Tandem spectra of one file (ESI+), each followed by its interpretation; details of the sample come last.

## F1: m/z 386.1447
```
259.100;26,
277.108;24 (C15H17O5+),
281.165;33,
287.092;46 (C16H15O5+),
305.102;66 (C16H17O6+),
323.114;47 (C16H19O7+),
333.097;64 (C17H17O7+),
333.134;37,
341.187;59,
350.122;23,
351.108;100 (C17H19O8+),
351.146;40,
368.131;29,
369.117;57 (C17H21O9+)
```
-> Likely formula C17H20O9 ([M+NH4]+, ion C17H24NO9+). Confidence 0.91. tR 3.0 min.

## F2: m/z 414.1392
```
287.093;32,
315.087;41 (C17H15O6+),
315.123;46,
333.097;57 (C17H17O7+),
333.134;45,
343.119;33,
350.125;29 (C17H20NO7+),
351.109;46 (C17H19O8+),
361.087;47,
361.132;50,
379.103;100 (C18H19O9+),
379.141;57,
396.127;41,
397.108;67
```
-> The ion is C18H24NO10+. Confidence 0.96. tR 3.0 min.

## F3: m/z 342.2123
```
87.044;27 (C4H7O2+),
89.060;61 (C4H9O2+),
103.039;100 (C4H7O3+),
131.070;24 (C6H11O3+),
133.086;39 (C6H13O3+),
147.065;13 (C6H11O4+),
163.097;12 (C7H15O4+),
175.097;16 (C8H15O4+),
177.112;25 (C8H17O4+),
200.140;18,
251.149;10 (C11H23O6+),
269.160;16 (C11H25O7+),
297.155;81 (C12H25O8+),
324.109;14
```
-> Likely formula C14H28O8 ([M+NH4]+, ion C14H32NO8+). Confidence 0.96. tR 3.0 min.

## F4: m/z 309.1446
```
113.035;8 (C4H5N2O2+),
124.076;6 (C7H10NO+),
203.105;6,
217.085;6 (C13H13O3+),
245.120;5,
246.113;7 (C14H16NO3+),
247.145;8 (C14H19N2O2+),
263.140;7 (C14H19N2O3+),
273.122;10,
274.108;6 (C15H16NO4+),
291.097;11,
291.134;34 (C15H19N2O4+),
292.119;10 (C15H18NO5+),
309.145;100 (precursor)
```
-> The ion is C15H21N2O5+. Confidence 0.99. tR 3.0 min.

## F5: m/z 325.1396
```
124.076;12 (C7H10NO+),
173.096;12 (C12H13O+),
189.091;11 (C12H13O2+),
215.106;12 (C14H15O2+),
261.115;17,
262.108;18 (C14H16NO4+),
279.134;26 (C14H19N2O4+),
280.118;16 (C14H18NO5+),
289.113;19,
290.102;12 (C15H16NO5+),
307.129;65 (C15H19N2O5+),
307.165;13,
308.112;27 (C15H18NO6+),
325.140;100 (precursor)
```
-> The ion is C15H21N2O6+. Confidence 0.97. tR 3.0 min.

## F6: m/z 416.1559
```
243.102;22 (C15H15O3+),
271.097;23 (C16H15O4+),
289.108;39 (C16H17O5+),
299.092;21 (C17H15O5+),
307.118;26 (C16H19O6+),
317.103;52 (C17H17O6+),
317.139;22,
335.113;66 (C17H19O7+),
345.096;28 (C18H17O7+),
353.124;38 (C17H21O8+),
363.108;77 (C18H19O8+),
363.146;27,
381.117;100 (C18H21O9+),
399.130;42 (C18H23O10+)
```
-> Likely formula C18H22O10 ([M+NH4]+, ion C18H26NO10+). Confidence 0.98. tR 3.0 min.

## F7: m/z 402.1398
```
89.060;46 (C4H9O2+),
133.086;41 (C6H13O3+),
239.149;81,
303.087;43 (C16H15O6+),
303.123;36,
321.097;66 (C16H17O7+),
321.134;35,
339.108;68 (C16H19O8+),
349.092;55 (C17H17O8+),
349.129;58,
367.103;100 (C17H19O9+),
367.141;55,
385.107;35,
402.145;34
```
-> Likely formula C17H20O10 ([M+NH4]+, ion C17H24NO10+). Confidence 0.96. tR 3.1 min.

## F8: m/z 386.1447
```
133.101;26 (C10H13+),
259.097;32 (C15H15O4+),
287.092;29 (C16H15O5+),
287.128;32,
305.102;61 (C16H17O6+),
305.139;26,
315.122;21,
323.113;39 (C16H19O7+),
333.097;60 (C17H17O7+),
333.134;44,
351.108;100 (C17H19O8+),
351.146;56,
368.134;32 (C17H22NO8+),
369.119;55 (C17H21O9+)
```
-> The ion is C17H24NO9+. Confidence 1.00. tR 3.1 min.

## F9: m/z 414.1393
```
287.092;43 (C16H15O5+),
315.087;41 (C17H15O6+),
315.124;59,
333.097;58 (C17H17O7+),
333.134;49,
351.109;49 (C17H19O8+),
361.092;60 (C18H17O8+),
361.129;71,
378.118;40 (C18H20NO8+),
379.103;100 (C18H19O9+),
379.141;83,
396.126;46,
397.106;62,
397.153;42
```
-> The ion is C18H24NO10+. Confidence 0.96. tR 3.1 min.

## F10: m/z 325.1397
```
88.039;36 (C3H6NO2+),
89.060;29 (C4H9O2+),
133.086;20 (C6H13O3+),
136.076;24 (C8H10NO+),
173.096;19 (C12H13O+),
191.107;18 (C12H15O2+),
239.149;27,
262.108;42 (C14H16NO4+),
279.132;23,
280.117;17 (C14H18NO5+),
290.103;18 (C15H16NO5+),
307.128;74 (C15H19N2O5+),
308.113;30 (C15H18NO6+),
325.140;100 (precursor)
```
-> The ion is C15H21N2O6+. Confidence 0.97. tR 3.1 min.

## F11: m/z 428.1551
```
201.091;18 (C13H13O2+),
257.118;18 (C16H17O3+),
285.114;19,
301.108;28 (C17H17O5+),
319.119;18,
329.103;38 (C18H17O6+),
347.113;57 (C18H19O7+),
365.125;46,
375.105;60,
375.152;29 (C16H25NO9+•),
392.139;26,
393.117;100 (C19H21O9+),
410.148;32,
411.127;46
```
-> The ion is C19H26NO10+. Confidence 0.99. tR 3.2 min.

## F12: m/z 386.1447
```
259.097;29 (C15H15O4+),
277.108;28 (C15H17O5+),
287.092;43 (C16H15O5+),
287.128;32,
305.102;71 (C16H17O6+),
305.139;27,
323.113;48 (C16H19O7+),
333.097;63 (C17H17O7+),
333.134;45,
350.126;29,
351.108;100 (C17H19O8+),
351.145;43,
368.132;30,
369.116;80
```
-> Likely formula C17H20O9 ([M+NH4]+, ion C17H24NO9+). Confidence 0.95. tR 3.2 min.

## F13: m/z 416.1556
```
271.097;28 (C16H15O4+),
289.108;31 (C16H17O5+),
299.092;26 (C17H15O5+),
317.103;50 (C17H17O6+),
317.139;24,
335.113;80 (C17H19O7+),
345.097;40 (C18H17O7+),
345.135;24,
353.123;58 (C17H21O8+),
363.108;82 (C18H19O8+),
363.145;28,
381.117;100 (C18H21O9+),
381.157;25,
399.129;40 (C18H23O10+)
```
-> Likely formula C18H22O10 ([M+NH4]+, ion C18H26NO10+). Confidence 0.97. tR 3.2 min.

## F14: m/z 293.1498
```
122.060;4 (C7H8NO+),
124.076;3 (C7H10NO+),
157.101;3 (C12H13+),
159.080;3 (C11H11O+),
173.096;3 (C12H13O+),
187.112;3 (C13H15O+),
201.090;3,
247.107;3 (C13H15N2O3+),
247.144;3 (C14H19N2O2+),
248.128;4 (C14H18NO3+),
275.102;8,
275.139;12 (C15H19N2O3+),
276.124;6 (C15H18NO4+),
293.151;100 (precursor)
```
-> The ion is C15H21N2O4+. Confidence 0.98. tR 3.2 min.
Ranked candidates for C15H20N2O4 [M+H]+: Epiderstatin, CC1CC(C)C(O)=NC1=CC(=O)CC1CC(=O)N=C(O)C1 13% | Bripiodionen, CC(C)C1OC(=C2C(=O)C(CC(N)=O)N=C2O)C=CC1C 11% | other 76%

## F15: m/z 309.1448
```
113.035;7 (C4H5N2O2+),
173.096;7 (C12H13O+),
180.102;16 (C10H14NO2+),
245.128;11 (C14H17N2O2+),
246.113;11 (C14H16NO3+),
247.146;14,
263.140;16 (C14H19N2O3+),
264.124;10 (C14H18NO4+),
265.155;19 (C14H21N2O3+),
273.120;8,
291.096;12,
291.134;52 (C15H19N2O4+),
292.117;15,
309.145;100 (precursor)
```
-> The ion is C15H21N2O5+. Confidence 1.00. tR 3.2 min.

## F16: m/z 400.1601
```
259.097;25 (C15H15O4+),
273.113;39 (C16H17O4+),
291.122;23 (C16H19O5+),
301.108;45 (C17H17O5+),
319.118;73 (C17H19O6+),
329.102;29 (C18H17O6+),
336.112;24,
337.130;33,
347.113;71 (C18H19O7+),
365.086;29,
365.124;100 (C18H21O8+),
382.151;23 (C18H24NO8+),
383.134;58 (C18H23O9+),
400.162;33 (precursor)
```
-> The ion is C18H26NO9+. Confidence 1.00. tR 3.3 min.

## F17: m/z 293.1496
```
136.076;4 (C8H10NO+),
150.091;6 (C9H12NO+),
159.081;3 (C11H11O+),
173.096;3 (C12H13O+),
201.091;4 (C13H13O2+),
204.139;3 (C13H18NO+),
206.103;3,
229.084;3,
231.149;15 (C14H19N2O+),
247.098;3,
275.101;7,
275.139;18 (C15H19N2O3+),
276.123;5 (C15H18NO4+),
293.151;100 (precursor)
```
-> The ion is C15H21N2O4+. Confidence 0.98. tR 3.3 min.
Ranked candidates for C15H20N2O4 [M+H]+: Epiderstatin, CC1CC(C)C(O)=NC1=CC(=O)CC1CC(=O)N=C(O)C1 9% | Bripiodionen, CC(C)C1OC(=C2C(=O)C(CC(N)=O)N=C2O)C=CC1C 8% | other 83%

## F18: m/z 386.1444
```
103.039;27 (C4H7O3+),
201.091;29 (C13H13O2+),
259.097;27 (C15H15O4+),
287.092;33 (C16H15O5+),
287.128;30,
305.102;58 (C16H17O6+),
323.113;49 (C16H19O7+),
333.097;54 (C17H17O7+),
333.134;48,
351.108;100 (C17H19O8+),
351.145;45,
368.134;31 (C17H22NO8+),
369.116;61,
386.150;28
```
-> The ion is C17H24NO9+. Confidence 1.00. tR 3.3 min.

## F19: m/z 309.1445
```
175.112;9 (C12H15O+),
189.091;9 (C12H13O2+),
203.106;9,
217.085;9 (C13H13O3+),
245.120;9,
246.113;21 (C14H16NO3+),
263.091;8,
263.141;13,
264.123;10 (C14H18NO4+),
273.120;12,
291.097;28,
291.134;51 (C15H19N2O4+),
292.118;18 (C15H18NO5+),
309.145;100 (precursor)
```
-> The ion is C15H21N2O5+. Confidence 0.99. tR 3.4 min.

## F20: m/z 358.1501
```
87.044;28 (C4H7O2+),
89.060;61 (C4H9O2+),
103.039;100 (C4H7O3+),
103.075;4 (C5H11O2+),
121.086;4 (C5H13O3+),
131.070;12 (C6H11O3+),
133.086;50 (C6H13O3+),
147.065;13 (C6H11O4+),
175.097;7 (C8H15O4+),
177.112;10 (C8H17O4+),
191.091;5 (C8H15O5+),
207.123;7 (C9H19O5+),
235.118;7 (C10H19O6+),
341.181;24
```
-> Likely formula C16H20O8 ([M+NH4]+, ion C16H24NO8+). Confidence 0.95. tR 3.4 min.

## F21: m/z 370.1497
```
243.102;30 (C15H15O3+),
271.096;31,
289.107;63 (C16H17O5+),
306.100;39,
306.136;35,
307.119;50,
317.103;52 (C17H17O6+),
317.139;31,
334.131;36,
335.114;100 (C17H19O7+),
335.150;40,
352.103;45,
352.140;76 (C17H22NO7+),
353.123;92 (C17H21O8+)
```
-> The ion is C17H24NO8+. Confidence 1.00. tR 3.4 min.

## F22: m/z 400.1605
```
229.122;19 (C15H17O2+),
273.112;34 (C16H17O4+),
291.123;25 (C16H19O5+),
301.108;39 (C17H17O5+),
301.144;18,
319.118;65 (C17H19O6+),
329.102;22 (C18H17O6+),
337.129;42 (C17H21O7+),
347.113;61 (C18H19O7+),
347.150;28,
365.085;20,
365.124;100 (C18H21O8+),
365.161;21,
383.134;56 (C18H23O9+)
```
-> The ion is C18H26NO9+. Confidence 1.00. tR 3.5 min.

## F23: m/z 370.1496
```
89.060;34 (C4H9O2+),
289.107;54 (C16H17O5+),
306.106;30,
306.131;31,
307.118;47 (C16H19O6+),
317.102;50 (C17H17O6+),
317.139;36,
334.131;37,
335.113;100 (C17H19O7+),
335.150;42,
352.104;43,
352.141;51,
353.125;76,
370.154;47 (precursor)
```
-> The ion is C17H24NO8+. Confidence 1.00. tR 3.5 min.

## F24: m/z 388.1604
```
89.060;83 (C4H9O2+),
133.086;48 (C6H13O3+),
245.117;25 (C15H17O3+),
261.112;36 (C15H17O4+),
289.107;52 (C16H17O5+),
307.081;27 (C15H15O7+),
307.118;78 (C16H19O6+),
317.102;35 (C17H17O6+),
325.128;49 (C16H21O7+),
328.206;49,
335.113;80 (C17H19O7+),
353.086;30,
353.123;100 (C17H21O8+),
371.134;36 (C17H23O9+)
```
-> The ion is C17H26NO9+. Confidence 1.00. tR 3.6 min.

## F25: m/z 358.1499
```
89.060;21 (C4H9O2+),
103.039;31 (C4H7O3+),
189.091;21 (C12H13O2+),
217.086;18 (C13H13O3+),
231.102;30 (C14H15O3+),
249.113;25 (C14H17O4+),
259.096;31 (C15H15O4+),
277.107;64 (C15H17O5+),
295.118;51 (C15H19O6+),
305.102;49 (C16H17O6+),
305.138;23,
323.113;100 (C16H19O7+),
323.149;19,
341.123;70 (C16H21O8+)
```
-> The ion is C16H24NO8+. Confidence 1.00. tR 3.6 min.

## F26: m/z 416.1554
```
89.060;27 (C4H9O2+),
271.097;27 (C16H15O4+),
289.107;42 (C16H17O5+),
317.102;46 (C17H17O6+),
317.139;29,
335.113;73 (C17H19O7+),
345.097;29 (C18H17O7+),
345.130;25,
353.123;46 (C17H21O8+),
363.107;81 (C18H19O8+),
363.145;33,
381.118;100 (C18H21O9+),
381.156;27,
399.125;36
```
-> Likely formula C18H22O10 ([M+NH4]+, ion C18H26NO10+). Confidence 0.98. tR 3.6 min.

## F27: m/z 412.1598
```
285.112;34 (C17H17O4+),
313.107;49 (C18H17O5+),
331.118;65 (C18H19O6+),
348.108;33 (C17H18NO7+),
349.129;67 (C18H21O7+),
352.140;34 (C17H22NO7+),
359.111;57,
359.153;32,
376.143;44,
377.124;100 (C19H21O8+),
377.168;38,
394.115;34,
394.154;60,
395.133;85 (C19H23O9+)
```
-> The ion is C19H26NO9+. Confidence 0.99. tR 3.6 min.

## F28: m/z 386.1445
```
259.097;32 (C15H15O4+),
277.107;29 (C15H17O5+),
287.092;38 (C16H15O5+),
287.128;36,
305.102;66 (C16H17O6+),
305.139;39,
323.113;57 (C16H19O7+),
333.097;51 (C17H17O7+),
333.134;68,
351.108;100 (C17H19O8+),
351.145;60,
368.132;34,
369.113;49,
369.161;31
```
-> Likely formula C17H20O9 ([M+NH4]+, ion C17H24NO9+). Confidence 0.95. tR 3.6 min.

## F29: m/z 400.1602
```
259.097;23 (C15H15O4+),
273.112;35 (C16H17O4+),
291.123;23 (C16H19O5+),
301.107;44 (C17H17O5+),
319.118;77 (C17H19O6+),
329.102;30 (C18H17O6+),
337.129;49 (C17H21O7+),
347.113;70 (C18H19O7+),
347.150;29,
365.085;24,
365.124;100 (C18H21O8+),
365.161;27,
383.133;56 (C18H23O9+),
400.164;27 (precursor)
```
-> Likely formula C18H22O9 ([M+NH4]+, ion C18H26NO9+). Confidence 0.98. tR 3.6 min.

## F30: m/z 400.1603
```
259.097;25 (C15H15O4+),
273.113;43 (C16H17O4+),
291.123;26 (C16H19O5+),
301.107;45 (C17H17O5+),
301.144;32,
319.118;74 (C17H19O6+),
329.102;26 (C18H17O6+),
337.129;54 (C17H21O7+),
347.113;68 (C18H19O7+),
347.150;38,
365.123;100 (C18H21O8+),
382.152;27,
383.131;51,
400.155;29
```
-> The ion is C18H26NO9+. Confidence 1.00. tR 3.7 min.

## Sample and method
Source given for the study: environmental samples
Mass spectrometer: Q Exactive
Study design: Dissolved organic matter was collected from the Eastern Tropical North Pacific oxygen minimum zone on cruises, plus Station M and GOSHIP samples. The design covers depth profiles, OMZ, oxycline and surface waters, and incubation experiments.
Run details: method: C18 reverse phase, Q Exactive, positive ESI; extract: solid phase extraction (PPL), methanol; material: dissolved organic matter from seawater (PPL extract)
Title: Lab ETNP 2017 and 2018
